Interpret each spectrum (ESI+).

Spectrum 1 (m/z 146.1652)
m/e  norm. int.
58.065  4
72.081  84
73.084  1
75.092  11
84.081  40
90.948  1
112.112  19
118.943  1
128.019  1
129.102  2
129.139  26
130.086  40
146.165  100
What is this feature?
Neutral formula C7H19N3 ([M+H]+); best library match spermidine, SMILES C(N)CCNCCCCN. Belongs to Organic nitrogen compounds / Organonitrogen compounds. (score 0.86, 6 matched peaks).
Peak formulas, by exact mass: 146.165 C7H20N3+ precursor; 129.139 C7H17N2+ (loss of NH3); 75.092 C3H11N2+ (loss of C4H9N); 72.081 C4H10N+ (piece *CCCCN); 58.065 C3H8N+ (loss of C4H12N2)

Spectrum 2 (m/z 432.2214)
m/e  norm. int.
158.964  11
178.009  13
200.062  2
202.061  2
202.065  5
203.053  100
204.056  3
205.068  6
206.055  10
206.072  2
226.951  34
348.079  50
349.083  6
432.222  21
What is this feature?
Not annotated.

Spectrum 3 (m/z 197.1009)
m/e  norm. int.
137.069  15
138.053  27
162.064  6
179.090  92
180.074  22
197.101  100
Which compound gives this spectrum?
C6H14N4O2, seen as [M+Na]+. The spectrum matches Arginine, N=C(N)NCCCC(N)C(=O)O (MSI level 2). Compound class: Carboxylic acids and derivatives. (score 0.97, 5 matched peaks).
Peak formulas, by exact mass: 197.101 C6H14N4NaO2+ precursor; 180.074 C6H11N3NaO2+ (loss of NH3); 179.090 C6H12N4NaO+ (loss of H2O); 138.053 C5H9NNaO2+ (loss of CH5N3); 137.069 C5H10N2NaO+ (loss of CH4N2O)

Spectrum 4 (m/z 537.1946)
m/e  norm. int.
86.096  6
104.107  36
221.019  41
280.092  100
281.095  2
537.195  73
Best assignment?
The ion is C16H40N2NaO12P2+. Class: Glycerophospholipids. Confidence 0.97.
Peak formulas, by exact mass: 537.195 C16H40N2NaO12P2+ precursor; 280.092 C8H20NNaO6P+; 104.107 C5H14NO+; 86.096 C5H12N+

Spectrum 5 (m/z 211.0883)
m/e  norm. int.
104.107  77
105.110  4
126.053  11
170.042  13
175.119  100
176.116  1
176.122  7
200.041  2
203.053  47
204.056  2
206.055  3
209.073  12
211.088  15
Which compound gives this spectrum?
No confident match or formula.

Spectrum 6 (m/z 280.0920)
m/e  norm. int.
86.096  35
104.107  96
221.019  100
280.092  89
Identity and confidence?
Best structure, with high confidence: Glycero-3-phosphocholine, C[N+](C)(C)CCOP(=O)([O-])OCC(O)CO (C8H20NO6P, [M+Na]+). Confidence 0.98.
Peak formulas, by exact mass: 280.092 C8H20NNaO6P+ precursor; 221.019 C5H11NaO6P+ (piece *CCOP(=O)([O-])OCC(O)CO); 104.107 C5H14NO+ choline; 86.096 C5H12N+ (loss of C3H8NaO6P)
Ranked candidates for C8H20NO6P [M+Na]+: Glycero-3-phosphocholine, C[N+](C)(C)CCOP(=O)([O-])OCC(O)CO, p=0.98; other, p=0.02

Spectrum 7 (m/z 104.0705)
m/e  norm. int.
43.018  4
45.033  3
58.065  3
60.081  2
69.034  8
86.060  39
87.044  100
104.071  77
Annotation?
The ion is C4H10NO2+. Confidence 1.00.
Peak formulas, by exact mass: 104.071 C4H10NO2+ precursor; 87.044 C4H7O2+ (loss of NH3); 86.060 C4H8NO+ (loss of H2O); 69.034 C4H5O+ (loss of H2O + NH3)

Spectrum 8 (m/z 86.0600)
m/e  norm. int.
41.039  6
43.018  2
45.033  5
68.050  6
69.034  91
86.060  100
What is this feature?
The ion is C4H8NO+. May be an in-source fragment. Confidence 1.00.
Peak formulas, by exact mass: 86.060 C4H8NO+ precursor; 69.034 C4H5O+ (loss of NH3); 68.050 C4H6N+ (loss of H2O); 45.033 C2H5O+ (loss of C2H3N); 41.039 C3H5+ (loss of CH3NO)

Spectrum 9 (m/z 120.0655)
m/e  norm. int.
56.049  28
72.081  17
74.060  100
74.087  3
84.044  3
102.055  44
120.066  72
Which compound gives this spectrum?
C4H10NO3+; most likely C4H9NO3 as [M+H]+. No structure assigned. Confidence 0.99.
Peak formulas, by exact mass: 120.066 C4H10NO3+ precursor; 102.055 C4H8NO2+ (loss of H2O); 74.060 C3H8NO+ (loss of CH2O2); 56.049 C3H6N+ (loss of CH2O2 + H2O)
Ranked candidates for C4H9NO3 [M+H]+: threonine, CC(O)C(N)C(=O)O, p=0.16; other, p=0.84

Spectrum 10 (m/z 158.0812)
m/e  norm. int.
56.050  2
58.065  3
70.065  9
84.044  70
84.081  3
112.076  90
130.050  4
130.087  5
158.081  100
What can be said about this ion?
The ion is C7H12NO3+. Confidence 1.00.
Peak formulas, by exact mass: 158.081 C7H12NO3+ precursor; 130.087 C6H12NO2+ (loss of CO); 112.076 C6H10NO+ (loss of CH2O2); 84.044 C4H6NO+ (loss of C3H6O2); 70.065 C4H8N+ (loss of C3H4O3)

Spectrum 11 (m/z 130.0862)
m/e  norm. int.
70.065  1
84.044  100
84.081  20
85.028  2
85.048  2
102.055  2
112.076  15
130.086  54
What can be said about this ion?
The ion is C6H12NO2+. Confidence 1.00.
Peak formulas, by exact mass: 130.086 C6H12NO2+ precursor; 112.076 C6H10NO+ (loss of H2O); 84.081 C5H10N+ (loss of CH2O2); 84.044 C4H6NO+ (loss of C2H6O)

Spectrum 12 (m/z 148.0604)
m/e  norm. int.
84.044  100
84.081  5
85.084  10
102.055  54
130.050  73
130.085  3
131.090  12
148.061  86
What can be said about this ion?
Best structure, with high confidence: glutamic acid, NC(CCC(=O)O)C(=O)O (C5H9NO4, [M+H]+). Confidence 0.92.
Peak formulas, by exact mass: 148.061 C5H10NO4+ precursor; 130.050 C5H8NO3+ (loss of H2O); 102.055 C4H8NO2+ (loss of CH2O2); 84.044 C4H6NO+ (loss of CH2O2 + H2O)
Ranked candidates for C5H9NO4 [M+H]+: glutamic acid, NC(CCC(=O)O)C(=O)O, p=0.92; other, p=0.08

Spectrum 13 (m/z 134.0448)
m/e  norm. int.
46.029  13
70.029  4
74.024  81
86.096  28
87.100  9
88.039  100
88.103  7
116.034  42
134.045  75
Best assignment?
Neutral formula C4H7NO4 ([M+H]+); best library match Aspartic acid, SMILES NC(CC(=O)O)C(=O)O. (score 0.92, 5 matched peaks).
Peak formulas, by exact mass: 134.045 C4H8NO4+ precursor; 116.034 C4H6NO3+ (loss of H2O); 88.039 C3H6NO2+ (loss of CH2O2); 74.024 C2H4NO2+ (loss of C2H4O2); 70.029 C3H4NO+ (loss of CH2O2 + H2O); 46.029 CH4NO+ (loss of C3H4O3)

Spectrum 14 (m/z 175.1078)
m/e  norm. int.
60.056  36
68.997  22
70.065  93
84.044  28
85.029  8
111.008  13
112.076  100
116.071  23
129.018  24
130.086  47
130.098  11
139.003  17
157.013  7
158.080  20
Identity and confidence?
The ion is C7H15N2O3+. Confidence 1.00.
Peak formulas, by exact mass: 130.086 C6H12NO2+ (loss of CH3NO); 116.071 C5H10NO2+ (loss of C2H5NO); 112.076 C6H10NO+ (loss of CH5NO2); 85.029 C4H5O2+ (loss of C3H10N2O); 84.044 C4H6NO+ (loss of C3H9NO2); 70.065 C4H8N+ (loss of C3H7NO3); 68.997 C3HO2+ (loss of C4H14N2O)

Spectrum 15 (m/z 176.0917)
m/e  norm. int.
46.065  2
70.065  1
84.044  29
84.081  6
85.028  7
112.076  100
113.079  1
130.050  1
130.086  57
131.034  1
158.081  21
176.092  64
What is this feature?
[M+H]+ of C7H13NO4; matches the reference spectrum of CCNC(CCC(=O)O)C(=O)O. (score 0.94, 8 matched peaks).
Peak formulas, by exact mass: 176.092 C7H14NO4+ precursor; 158.081 C7H12NO3+ (loss of H2O); 131.034 C5H7O4+ (loss of C2H7N); 130.086 C6H12NO2+ (loss of CH2O2); 130.050 C5H8NO3+ (loss of C2H6O); 112.076 C6H10NO+ (loss of CH2O2 + H2O); 85.028 C4H5O2+ (loss of C3H9NO2); 84.081 C5H10N+ (loss of C2H4O4); 84.044 C4H6NO+ (loss of C3H8O3)

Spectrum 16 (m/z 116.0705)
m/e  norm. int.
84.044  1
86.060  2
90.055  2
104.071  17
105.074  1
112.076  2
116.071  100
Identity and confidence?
The ion is C5H10NO2+. Confidence 0.99.
Peak formulas, by exact mass: 116.071 C5H10NO2+ precursor; 90.055 C3H8NO2+ (loss of C2H2); 86.060 C4H8NO+ (loss of CH2O); 84.044 C4H6NO+ (loss of CH4O)

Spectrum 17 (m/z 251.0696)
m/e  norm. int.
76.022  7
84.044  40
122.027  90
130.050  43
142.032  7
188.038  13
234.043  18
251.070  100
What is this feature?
Putatively gamma-Glutamylcysteine (C8H14N2O5S, [M+H]+): NC(CCC(=O)NC(CS)C(=O)O)C(=O)O. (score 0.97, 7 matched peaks).
Peak formulas, by exact mass: 251.070 C8H15N2O5S+ precursor; 234.043 C8H12NO5S+ (loss of NH3); 188.038 C7H10NO3S+ (loss of CH5NO2); 142.032 C6H8NOS+ (loss of C2H7NO4); 130.050 C5H8NO3+ (piece *C(=O)CCC(N)C(=O)O); 122.027 C3H8NO2S+ (loss of C5H7NO3); 84.044 C4H6NO+ (loss of C4H9NO4S); 76.022 C2H6NS+ (loss of C6H9NO5)

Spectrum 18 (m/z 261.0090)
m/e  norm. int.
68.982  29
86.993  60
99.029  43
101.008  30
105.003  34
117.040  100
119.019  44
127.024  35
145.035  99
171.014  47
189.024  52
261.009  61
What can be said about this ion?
No confident match or formula.

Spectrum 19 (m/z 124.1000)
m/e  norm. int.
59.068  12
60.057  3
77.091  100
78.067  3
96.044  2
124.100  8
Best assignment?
No annotation.

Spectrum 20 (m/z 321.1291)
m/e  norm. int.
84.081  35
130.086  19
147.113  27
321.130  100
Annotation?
C12H21N2O8+; most likely C12H20N2O8 as [M+H]+. No structure assigned. Class: Carboxylic acids and derivatives. Confidence 1.00.
Peak formulas, by exact mass: 321.130 C12H21N2O8+ precursor; 147.113 C6H15N2O2+ (loss of C6H6O6); 130.086 C6H12NO2+ (loss of C6H9NO6); 84.081 C5H10N+
Ranked candidates for C12H20N2O8 [M+H]+: NCCCCC(NC(=O)C(O)(CC(=O)O)CC(=O)O)C(=O)O (in silico), p=0.07; NCCCCC(NC(=O)CC(O)(CC(=O)O)C(=O)O)C(=O)O (in silico), p=0.05; NC(CCCCNC(=O)C(O)(CC(=O)O)CC(=O)O)C(=O)O, p=0.05; other, p=0.83

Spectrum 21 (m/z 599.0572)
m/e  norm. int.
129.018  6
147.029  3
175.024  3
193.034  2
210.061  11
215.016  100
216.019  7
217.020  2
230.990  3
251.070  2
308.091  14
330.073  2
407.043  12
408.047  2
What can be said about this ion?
Unassigned.

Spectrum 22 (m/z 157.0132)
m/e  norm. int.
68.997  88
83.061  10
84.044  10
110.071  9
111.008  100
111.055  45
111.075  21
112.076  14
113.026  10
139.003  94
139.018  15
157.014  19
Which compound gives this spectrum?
The ion is C6H5O5+. May be an in-source fragment. Confidence 1.00.
Peak formulas, by exact mass: 157.014 C6H5O5+ precursor; 111.008 C5H3O3+ (loss of CH2O2); 68.997 C3HO2+ (loss of C3H4O3)

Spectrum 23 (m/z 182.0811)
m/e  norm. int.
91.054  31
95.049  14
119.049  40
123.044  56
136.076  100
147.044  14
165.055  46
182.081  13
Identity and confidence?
The ion is C9H12NO3+. Class: Carboxylic acids and derivatives. Confidence 1.00.
Peak formulas, by exact mass: 182.081 C9H12NO3+ precursor; 165.055 C9H9O3+ (loss of NH3); 147.044 C9H7O2+ (loss of H2O + NH3); 136.076 C8H10NO+ (loss of CH2O2); 123.044 C7H7O2+ (loss of C2H5NO); 119.049 C8H7O+ (loss of CH5NO2); 95.049 C6H7O+ (loss of C3H5NO2); 91.054 C7H7+ (loss of C2H5NO3)

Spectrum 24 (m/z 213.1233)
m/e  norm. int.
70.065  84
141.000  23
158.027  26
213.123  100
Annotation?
C10H17N2O3+; most likely C10H16N2O3 as [M+H]+. No structure assigned. Class: Carboxylic acids and derivatives. Confidence 0.90.
Peak formulas, by exact mass: 213.123 C10H17N2O3+ precursor; 70.065 C4H8N+ (loss of C6H9NO3)

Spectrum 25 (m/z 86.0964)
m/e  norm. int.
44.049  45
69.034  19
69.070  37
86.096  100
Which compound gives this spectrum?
The ion is C5H12N+. May be an in-source fragment. Confidence 1.00.
Peak formulas, by exact mass: 86.096 C5H12N+ precursor; 69.070 C5H9+ (loss of NH3); 44.049 C2H6N+ (loss of C3H6)

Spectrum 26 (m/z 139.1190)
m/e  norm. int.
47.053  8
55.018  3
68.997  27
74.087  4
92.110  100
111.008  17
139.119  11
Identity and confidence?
Unknown.

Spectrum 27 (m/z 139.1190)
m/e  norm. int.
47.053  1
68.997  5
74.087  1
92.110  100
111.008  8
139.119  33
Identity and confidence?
No confident match or formula.

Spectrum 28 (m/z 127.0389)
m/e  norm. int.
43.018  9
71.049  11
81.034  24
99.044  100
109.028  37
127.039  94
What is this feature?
The ion is C6H7O3+. Confidence 1.00.
Peak formulas, by exact mass: 127.039 C6H7O3+ precursor; 109.028 C6H5O2+ (loss of H2O); 99.044 C5H7O2+ (loss of CO); 81.034 C5H5O+ (loss of CH2O2); 71.049 C4H7O+ (loss of C2O2); 43.018 C2H3O+ (loss of C4H4O2)

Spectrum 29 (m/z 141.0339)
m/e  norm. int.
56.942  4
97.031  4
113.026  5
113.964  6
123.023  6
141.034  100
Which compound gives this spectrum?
No confident match or formula.

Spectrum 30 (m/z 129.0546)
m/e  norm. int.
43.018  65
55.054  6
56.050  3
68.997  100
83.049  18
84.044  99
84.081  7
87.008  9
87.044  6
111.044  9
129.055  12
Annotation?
The ion is C6H9O3+. Confidence 0.99.
Peak formulas, by exact mass: 129.055 C6H9O3+ precursor; 111.044 C6H7O2+ (loss of H2O); 87.044 C4H7O2+ (loss of C2H2O); 87.008 C3H3O3+ (loss of C3H6); 83.049 C5H7O+ (loss of CH2O2); 68.997 C3HO2+ (loss of C3H8O); 55.054 C4H7+ (loss of C2H2O3); 43.018 C2H3O+ (loss of C4H6O2)
